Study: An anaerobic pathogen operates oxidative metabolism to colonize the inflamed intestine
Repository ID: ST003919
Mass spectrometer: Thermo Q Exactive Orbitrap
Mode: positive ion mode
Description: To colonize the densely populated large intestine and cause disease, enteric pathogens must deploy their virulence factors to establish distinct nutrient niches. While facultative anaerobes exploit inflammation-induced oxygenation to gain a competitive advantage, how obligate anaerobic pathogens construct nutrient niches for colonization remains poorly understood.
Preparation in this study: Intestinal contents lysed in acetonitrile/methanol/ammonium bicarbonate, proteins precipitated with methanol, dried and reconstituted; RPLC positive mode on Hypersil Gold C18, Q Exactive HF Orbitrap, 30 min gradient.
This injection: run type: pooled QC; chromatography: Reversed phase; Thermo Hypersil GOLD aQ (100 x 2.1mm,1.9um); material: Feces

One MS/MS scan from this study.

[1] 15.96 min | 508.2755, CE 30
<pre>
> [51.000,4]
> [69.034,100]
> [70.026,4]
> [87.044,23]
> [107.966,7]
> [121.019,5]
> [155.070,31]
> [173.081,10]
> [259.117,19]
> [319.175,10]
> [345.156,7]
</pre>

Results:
1 (508.2755): C23H42NO11+; most likely C23H38O11 as [M+NH4]+. No structure assigned. Class: Carboxylic acids and derivatives. Estimated probability 0.78.
Candidates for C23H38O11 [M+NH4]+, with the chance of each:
CC(O)CC(=O)OC(C)CC(=O)OC(C)CC(=O)OC(C)CC(=O)OC(C)CC(=O)OC(C)C (in silico), p=0.17
something else, p=0.83
